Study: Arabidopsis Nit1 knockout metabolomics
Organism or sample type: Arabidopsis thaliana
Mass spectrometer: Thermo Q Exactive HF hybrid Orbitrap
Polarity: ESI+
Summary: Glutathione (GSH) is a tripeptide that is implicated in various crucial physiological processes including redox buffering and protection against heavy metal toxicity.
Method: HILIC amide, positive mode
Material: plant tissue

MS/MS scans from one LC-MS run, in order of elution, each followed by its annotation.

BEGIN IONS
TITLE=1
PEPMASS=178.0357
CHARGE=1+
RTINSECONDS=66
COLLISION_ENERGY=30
178.035 4 C6H12NOS2+ (precursor)
119.052 16 C5H11OS+ from *CCCCS(C)=O
118.068 2 C5H12NS+ loss of COS
114.037 100 C5H8NS+ from *CCCCN=C=S
71.990 14 C2H2NS+
55.054 10 C4H7+
END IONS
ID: sulforaphane, C6H11NOS2, [M+H]+, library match (level 2). SMILES CS(=O)CCCCN=C=S Stereochemistry is not determined. Compound class: Organosulfur compounds / Sulfoxides.

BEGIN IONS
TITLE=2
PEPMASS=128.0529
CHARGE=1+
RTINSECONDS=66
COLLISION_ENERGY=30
128.053 94 C6H10NS+ (precursor)
86.097 19
82.065 3
71.990 13 C2H2NS+ loss of C4H8
69.070 100 C5H9+ loss of CHNS
END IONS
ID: Composition C6H10NS+; not identified further. Likely class: Isothiocyanates.

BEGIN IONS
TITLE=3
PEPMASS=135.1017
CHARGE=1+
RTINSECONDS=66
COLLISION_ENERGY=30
73.065 100 C4H9O+ loss of C2H6O2
66.986 11
END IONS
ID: Composition C6H15O3+; not identified further. Likely class: Organooxygen compounds.
Ranked candidates for C6H14O3 [M+H]+: 2-(2-Ethoxyethoxy)ethanol, CCOCCOCCO 0.14 | other 0.86

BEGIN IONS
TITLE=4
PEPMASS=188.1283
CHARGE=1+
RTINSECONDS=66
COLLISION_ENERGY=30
170.118 2
124.112 100 C8H14N+ loss of CH2O2 + H2O
107.086 28 C8H11+ loss of CH7NO3
97.101 3
95.085 3
83.086 7 C6H11+
82.065 14 C5H8N+
81.070 9 C6H9+
79.054 39 C6H7+
67.054 8 C5H7+
65.006 21
58.065 8 C3H8N+
55.055 3
END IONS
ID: Likely formula C9H17NO3 ([M+H]+, ion C9H18NO3+).

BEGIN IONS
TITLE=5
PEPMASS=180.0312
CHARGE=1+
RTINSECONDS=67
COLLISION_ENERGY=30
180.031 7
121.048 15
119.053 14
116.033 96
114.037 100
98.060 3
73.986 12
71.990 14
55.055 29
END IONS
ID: No confident match or formula.

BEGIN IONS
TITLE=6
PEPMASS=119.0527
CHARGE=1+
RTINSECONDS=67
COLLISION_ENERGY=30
119.053 100 C5H11OS+ (precursor)
91.021 4 C3H7OS+ loss of C2H4
65.006 11 CH5OS+ loss of C4H6
62.990 4 CH3OS+ loss of C4H8
55.055 58 C4H7+ loss of CH4OS
END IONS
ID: Composition C5H11OS+; not identified further. May be an in-source fragment.

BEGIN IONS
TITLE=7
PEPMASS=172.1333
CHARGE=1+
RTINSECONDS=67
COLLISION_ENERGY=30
172.134 5 C9H18NO2+ (precursor)
155.107 15 C9H15O2+ loss of NH3
137.096 6 C9H13O+ loss of H2O + NH3
119.086 7 C9H11+ loss of 2 H2O + NH3
111.081 4
109.101 100 C8H13+ loss of CH5NO2
95.086 5 C7H11+ loss of C2H7NO2
93.070 2
91.054 2
85.065 2
83.086 6 C6H11+ loss of C3H7NO2
81.070 4
71.049 3
67.054 45 C5H7+
59.049 4 C3H7O+
END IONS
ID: Composition C9H18NO2+; not identified further.

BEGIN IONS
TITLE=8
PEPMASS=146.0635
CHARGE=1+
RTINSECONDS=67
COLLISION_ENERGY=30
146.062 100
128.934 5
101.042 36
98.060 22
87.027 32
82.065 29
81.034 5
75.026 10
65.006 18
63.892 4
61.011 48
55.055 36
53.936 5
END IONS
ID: No confident match or formula.

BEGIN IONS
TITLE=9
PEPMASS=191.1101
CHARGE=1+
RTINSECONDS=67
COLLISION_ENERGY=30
191.110 100 C9H19O2S+ (precursor)
109.101 50 C8H13+ loss of CH6O2S
85.065 3 C5H9O+
83.086 8 C6H11+
81.070 6 C6H9+
71.049 2
67.054 55 C5H7+
65.006 11 CH5OS+
59.049 6 C3H7O+
57.070 2
57.034 3 C3H5O+
55.055 4 C4H7+
END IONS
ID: Composition C9H19O2S+; not identified further.

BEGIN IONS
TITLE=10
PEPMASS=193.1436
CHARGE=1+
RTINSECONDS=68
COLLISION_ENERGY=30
117.091 6 C6H13O2+ loss of C3H8O2
109.101 2
67.054 2
59.049 100 C3H7O+
57.034 7 C3H5O+
END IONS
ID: Composition C9H21O4+; not identified further. Likely class: Organooxygen compounds.

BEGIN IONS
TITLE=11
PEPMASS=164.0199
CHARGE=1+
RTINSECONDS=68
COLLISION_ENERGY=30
164.020 5 C5H10NOS2+ (precursor)
105.037 100 C4H9OS+ loss of CHNS
104.053 2
77.006 7 C2H5OS+ loss of C3H5NS
76.022 3
62.990 6 CH3OS+
END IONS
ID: Composition C5H10NOS2+; not identified further. Likely class: Sulfoxides.

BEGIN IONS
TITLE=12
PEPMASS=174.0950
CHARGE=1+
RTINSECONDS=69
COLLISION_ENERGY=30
174.095 100 C8H16NOS+ (precursor)
110.097 65 C7H12N+ loss of CH4OS
93.070 18 C7H9+ loss of CH7NOS
91.054 2
83.086 7 C6H11+ loss of C2H5NOS
81.070 6 C6H9+ loss of C2H7NOS
69.070 13 C5H9+
68.050 2
67.054 6 C5H7+
65.006 12 CH5OS+
61.011 2
55.055 1
END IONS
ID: Likely formula C8H15NOS ([M+H]+, ion C8H16NOS+).
Ranked candidates for C8H15NOS [M+H]+: Diptocarpilidine, C[S+]([O-])CCCCCCC#N 0.51 | 7-methylthioheptanonitrile oxide, CSCCCCCCC#[N+][O-] 0.15 | other 0.34

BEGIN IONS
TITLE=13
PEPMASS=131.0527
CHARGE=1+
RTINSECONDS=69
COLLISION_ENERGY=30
131.052 8 C6H11OS+ (precursor)
103.058 100 C5H11S+ loss of CO
87.026 36 C4H7S+ loss of C2H4O
83.049 6 C5H7O+ loss of CH4S
61.011 41 C2H5S+ loss of C4H6O
55.055 2
END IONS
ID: Composition C6H11OS+; not identified further.

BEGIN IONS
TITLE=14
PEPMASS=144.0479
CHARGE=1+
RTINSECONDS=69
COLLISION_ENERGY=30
144.048 100 C6H10NOS+ (precursor)
127.045 3
104.029 16
98.096 1
89.006 1 C3H5OS+ loss of C3H5N
87.026 28 C4H7S+ loss of C2H3NO
80.050 12 C5H6N+ loss of CH4OS
72.044 2 C3H6NO+ loss of C3H4S
68.050 1
65.006 2 CH5OS+ loss of C5H5N
62.990 1 CH3OS+ loss of C5H7N
53.039 8 C4H5+ loss of C2H5NOS
END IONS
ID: Composition C6H10NOS+; not identified further.

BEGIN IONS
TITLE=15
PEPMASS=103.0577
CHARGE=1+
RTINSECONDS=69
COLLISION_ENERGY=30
103.058 100 C5H11S+ (precursor)
61.011 67 C2H5S+ loss of C3H6
59.049 7
55.055 3 C4H7+ loss of CH4S
END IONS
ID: Composition C5H11S+; not identified further.

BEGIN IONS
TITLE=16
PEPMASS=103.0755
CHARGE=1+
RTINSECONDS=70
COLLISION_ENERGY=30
103.075 13 C5H11O2+ (precursor)
75.100 2
61.011 31
59.049 100 C3H7O+ loss of C2H4O
END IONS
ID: Composition C5H11O2+; not identified further. May be an in-source fragment.

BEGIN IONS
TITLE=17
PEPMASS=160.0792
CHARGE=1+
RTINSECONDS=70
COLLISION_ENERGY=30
160.079 76 C7H14NOS+ (precursor)
143.053 3
115.058 17 C6H11S+ loss of CH3NO
112.076 3
96.081 100 C6H10N+ loss of CH4OS
95.049 11 C6H7O+ loss of CH7NS
79.054 12 C6H7+ loss of CH7NOS
74.990 3
70.065 6 C4H8N+ loss of C3H6OS
69.070 33 C5H9+ loss of C2H5NOS
67.054 29 C5H7+ loss of C2H7NOS
65.006 21 CH5OS+ loss of C6H9N
61.011 14 C2H5S+ loss of C5H9NO
55.055 6 C4H7+
END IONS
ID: Composition C7H14NOS+; not identified further.

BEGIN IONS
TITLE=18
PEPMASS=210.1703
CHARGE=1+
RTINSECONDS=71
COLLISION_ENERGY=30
193.144 11 C9H21O4+ loss of NH3
141.000 5
117.091 31 C6H13O2+ loss of C3H11NO2
107.070 8 C4H11O3+
59.049 100 C3H7O+
57.034 6 C3H5O+
END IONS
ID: Likely formula C9H20O4 ([M+NH4]+, ion C9H24NO4+). Likely class: Organooxygen compounds.
Ranked candidates for C9H20O4 [M+NH4]+: 1-[2-(2-hydroxypropoxy)propoxy]propan-2-ol, CC(O)COCC(C)OCC(C)O 0.14 | 3-[3-(3-hydroxypropoxy)propoxy]propan-1-ol, OCCCOCCCOCCCO 0.12 | 2-[2-(2-hydroxypropoxy)propoxy]propan-1-ol, CC(O)COC(C)COC(C)CO 0.07 | other 0.67
